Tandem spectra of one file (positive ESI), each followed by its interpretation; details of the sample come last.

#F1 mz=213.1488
strong (>30%): 67.0547 [C5H7+] 81.0702 [C6H9+] 93.0701 [C7H9+] 107.0857 [C8H11+] 149.1327 [C11H17+ (loss of CH2O2 + H2O)]
medium (5-30%): 79.0546 [C6H7+] 95.0857 [C7H11+] 133.1014 [C10H13+ (loss of C2H8O3)] 135.1170 [C10H15+ (loss of C2H6O3)] 159.1171 [C12H15+ (loss of 3 H2O)]
Ion formula C12H21O3+; adduct and structure open. Confidence 1.00. It comes off at 8.3 min.

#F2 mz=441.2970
strong (>30%): 84.0446 [C4H6NO+] 129.0660 [C5H9N2O2+] 130.0501 [C5H8NO3+] 147.0766 [C5H11N2O3+]
medium (5-30%): 83.0606 [C4H7N2+] 93.0698 [C7H9+] 101.0710 [C4H9N2O+] 102.0551 [C4H8NO2+] 107.0859 [C8H11+] 277.2169 [C18H29O2+]
Ion C23H41N2O6+, likely [M+H]+ of C23H40N2O6; structure open. Confidence 0.91. It comes off at 8.1 min.

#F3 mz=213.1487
strong (>30%): 67.0547 [C5H7+] 81.0702 [C6H9+] 93.0701 [C7H9+] 95.0857 [C7H11+] 107.0857 [C8H11+] 135.1169 [C10H15+ (loss of C2H6O3)] 149.1329 [C11H17+ (loss of CH2O2 + H2O)] 159.1171 [C12H15+ (loss of 3 H2O)] 177.1276 [C12H17O+ (loss of 2 H2O)]
medium (5-30%): 133.1013 [C10H13+ (loss of C2H8O3)]
Ion formula C12H21O3+; adduct and structure open. Confidence 1.00. It comes off at 8.1 min.

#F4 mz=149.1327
strong (>30%): 81.0702 [C6H9+ (loss of C5H8)] 93.0701 [C7H9+ (loss of C4H8)] 107.0857 [C8H11+ (loss of C3H6)] 149.1327 [C11H17+ (precursor)]
medium (5-30%): 67.0547 [C5H7+ (loss of C6H10)] 69.0703 [C5H9+ (loss of C6H8)] 79.0546 [C6H7+ (loss of C5H10)] 121.1013
weak (<5%): 83.0858 [C6H11+ (loss of C5H6)] 95.0857 [C7H11+ (loss of C4H6)]
Ion formula C11H17+; adduct and structure open. Confidence 1.00. It comes off at 8.1 min.

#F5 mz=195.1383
strong (>30%): 67.0547 [C5H7+] 81.0702 [C6H9+] 93.0701 [C7H9+] 95.0857 [C7H11+] 133.1014 [C10H13+ (loss of C2H6O2)] 135.1170 [C10H15+ (loss of C2H4O2)] 149.1328 [C11H17+ (loss of CH2O2)] 195.1382 [C12H19O2+ (precursor)]
medium (5-30%): 107.0857 [C8H11+ (loss of C4H8O2)] 112.9669
Ion formula C12H19O2+; adduct and structure open. Confidence 1.00. It comes off at 8.3 min.

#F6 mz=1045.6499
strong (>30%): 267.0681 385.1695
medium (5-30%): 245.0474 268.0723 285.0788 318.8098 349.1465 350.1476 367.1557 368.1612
No confident match or formula. It comes off at 8.2 min.

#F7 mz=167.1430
strong (>30%): 69.0703 [C5H9+ (loss of C6H10O)] 81.0702 [C6H9+ (loss of C5H10O)] 83.0858 [C6H11+ (loss of C5H8O)] 149.1327 [C11H17+ (loss of H2O)] 167.1430 [C11H19O+ (precursor)]
medium (5-30%): 67.0547 [C5H7+] 93.0700 [C7H9+ (loss of C4H10O)] 107.0856 [C8H11+ (loss of C3H8O)] 111.0806 [C7H11O+ (loss of C4H8)] 121.1013
Ion formula C11H19O+; adduct and structure open. Confidence 1.00. It comes off at 8.1 min.

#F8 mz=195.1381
strong (>30%): 67.0546 [C5H7+] 81.0701 [C6H9+] 93.0700 [C7H9+] 95.0856 [C7H11+] 107.0856 [C8H11+ (loss of C4H8O2)] 133.1013 [C10H13+ (loss of C2H6O2)] 135.1169 [C10H15+ (loss of C2H4O2)] 149.1326 [C11H17+ (loss of CH2O2)] 159.1170 [C12H15+ (loss of 2 H2O)] 195.1381 [C12H19O2+ (precursor)]
Ion formula C12H19O2+; adduct and structure open. Confidence 1.00. It comes off at 8.2 min.

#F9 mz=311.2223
strong (>30%): 81.0702 [C6H9+] 93.0700 [C7H9+] 95.0857 [C7H11+] 107.0857 [C8H11+] 121.1015 133.1014 [C10H13+] 275.2010 [C18H27O2+ (loss of 2 H2O)] 293.2116 [C18H29O3+ (loss of H2O)]
medium (5-30%): 67.0547 [C5H7+] 105.0700 [C8H9+]
Ion formula C18H31O4+; adduct and structure open. Confidence 1.00. It comes off at 8.3 min.

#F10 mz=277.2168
strong (>30%): 81.0702 [C6H9+] 93.0702 [C7H9+] 107.0859 [C8H11+] 121.1013 277.2165 [C18H29O2+ (precursor)]
medium (5-30%): 67.0548 [C5H7+] 95.0857 [C7H11+] 135.1170 [C10H15+] 149.1327 [C11H17+] 259.2064 [C18H27O+ (loss of H2O)]
Ion formula C18H29O2+; adduct and structure open. Confidence 1.00. It comes off at 8.0 min.

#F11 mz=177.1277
strong (>30%): 159.1171 [C12H15+ (loss of H2O)] 177.1277 [C12H17O+ (precursor)]
medium (5-30%): 81.0702 [C6H9+ (loss of C6H8O)] 93.0701 [C7H9+ (loss of C5H8O)] 107.0858 [C8H11+ (loss of C4H6O)] 117.0700 [C9H9+ (loss of C3H8O)] 131.0857 [C10H11+ (loss of C2H6O)] 133.1014 [C10H13+ (loss of C2H4O)] 135.1169 [C10H15+ (loss of C2H2O)] 149.1327 [C11H17+ (loss of CO)]
Ion formula C12H17O+; adduct and structure open. Confidence 1.00. It comes off at 8.1 min.

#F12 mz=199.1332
strong (>30%): 111.0443 [C6H7O2+ (loss of C5H12O)] 181.1226 [C11H17O2+ (loss of H2O)]
medium (5-30%): 107.0857 [C8H11+ (loss of C3H8O3)] 125.0600 [C7H9O2+ (loss of C4H10O)] 135.0806 [C9H11O+ (loss of C2H8O2)] 135.1170 [C10H15+ (loss of CH2O2 + H2O)] 145.1015 [C11H13+ (loss of 3 H2O)] 158.0032 158.1543 163.1121 [C11H15O+ (loss of 2 H2O)]
Ion formula C11H19O3+; adduct and structure open. Confidence 1.00. It comes off at 8.3 min.

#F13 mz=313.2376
strong (>30%): 67.0547 [C5H7+] 81.0701 [C6H9+] 83.0858 [C6H11+] 93.0701 [C7H9+] 95.0857 [C7H11+] 109.1014 [C8H13+] 277.2166 [C18H29O2+ (loss of 2 H2O)] 295.2272 [C18H31O3+ (loss of H2O)]
medium (5-30%): 147.1171 [C11H15+] 149.1326 [C11H17+]
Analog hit: FA 18:2;O3 | [M+H-H2O]+ | delta +2.0157 | +H2. 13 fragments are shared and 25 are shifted. That gives C18H33O4+. Reads as two more hydrogens (a reduced form). The link is tentative. It comes off at 8.2 min.

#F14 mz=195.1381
strong (>30%): 67.0547 [C5H7+] 81.0702 [C6H9+] 93.0701 [C7H9+] 95.0857 [C7H11+] 133.1014 [C10H13+ (loss of C2H6O2)] 135.1170 [C10H15+ (loss of C2H4O2)] 149.1328 [C11H17+ (loss of CH2O2)] 159.1171 [C12H15+ (loss of 2 H2O)] 195.1382 [C12H19O2+ (precursor)]
medium (5-30%): 107.0857 [C8H11+ (loss of C4H8O2)]
Ion formula C12H19O2+; adduct and structure open. Confidence 1.00. It comes off at 8.3 min.

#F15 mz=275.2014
strong (>30%): 105.0701 [C8H9+] 133.1014 [C10H13+] 275.2010 [C18H27O2+ (precursor)]
medium (5-30%): 81.0702 [C6H9+] 91.0543 [C7H7+] 93.0700 [C7H9+] 119.0857 [C9H11+] 131.0858 [C10H11+] 145.1012 [C11H13+] 147.1172 [C11H15+]
Ion formula C18H27O2+; adduct and structure open. Confidence 1.00. It comes off at 8.1 min.

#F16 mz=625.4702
strong (>30%): 81.0702 [C6H9+] 195.1383 [C12H19O2+] 277.2165 [C18H29O2+] 295.2265 [C18H31O3+]
medium (5-30%): 67.0548 [C5H7+] 93.0701 [C7H9+] 95.0856 [C7H11+] 149.1330 [C11H17+] 151.1118 [C10H15O+] 173.1179 [C9H17O3+]
Ion formula C36H65O8+; adduct and structure open. Confidence 0.96. It comes off at 8.2 min.

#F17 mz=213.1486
strong (>30%): 67.0547 [C5H7+] 81.0701 [C6H9+] 93.0700 [C7H9+] 107.0856 [C8H11+] 149.1327 [C11H17+ (loss of CH2O2 + H2O)] 159.1170 [C12H15+ (loss of 3 H2O)]
medium (5-30%): 83.0857 [C6H11+] 95.0856 [C7H11+] 133.1013 [C10H13+ (loss of C2H8O3)] 135.1169 [C10H15+ (loss of C2H6O3)]
Ion formula C12H21O3+; adduct and structure open. Confidence 1.00. It comes off at 8.2 min.

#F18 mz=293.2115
strong (>30%): 81.0702 [C6H9+] 97.1014 [C7H13+] 107.0857 [C8H11+] 125.0963 [C8H13O+] 133.1013 [C10H13+] 189.1125 275.2010 [C18H27O2+ (loss of H2O)] 293.2116 [C18H29O3+ (precursor)]
medium (5-30%): 67.0547 [C5H7+] 95.0857 [C7H11+]
Ion formula C18H29O3+; adduct and structure open. Confidence 1.00. It comes off at 8.1 min.

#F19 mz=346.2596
strong (>30%): 109.1014 [C8H13+] 155.1069 [C9H15O2+] 173.1175 [C9H17O3+] 195.1386 275.2007 [C18H27O2+ (loss of H9NO3)]
medium (5-30%): 67.0547 [C5H7+] 81.0701 [C6H9+] 93.0700 [C7H9+] 95.0856 [C7H11+] 133.1012 [C10H13+]
Ion formula C18H36NO5+; adduct and structure open. Likely class: Fatty Acyls. Confidence 1.00. It comes off at 8.1 min.

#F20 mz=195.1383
strong (>30%): 81.0701 [C6H9+] 93.0701 [C7H9+] 95.0857 [C7H11+] 135.1169 [C10H15+ (loss of C2H4O2)] 177.1277 [C12H17O+ (loss of H2O)]
medium (5-30%): 107.0858 [C8H11+ (loss of C4H8O2)] 112.9669 149.1327 [C11H17+ (loss of CH2O2)] 159.1169 [C12H15+ (loss of 2 H2O)] 195.1380 [C12H19O2+ (precursor)]
Ion formula C12H19O2+; adduct and structure open. Confidence 1.00. It comes off at 8.1 min.

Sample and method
Instrument: Q Exactive
Study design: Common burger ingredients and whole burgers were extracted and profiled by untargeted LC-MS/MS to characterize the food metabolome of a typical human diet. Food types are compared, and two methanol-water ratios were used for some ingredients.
Material: Lettuce
Extract: methanol-water 4:1
Method: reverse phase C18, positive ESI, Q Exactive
Study: Burger ingredients common human diet
Keywords: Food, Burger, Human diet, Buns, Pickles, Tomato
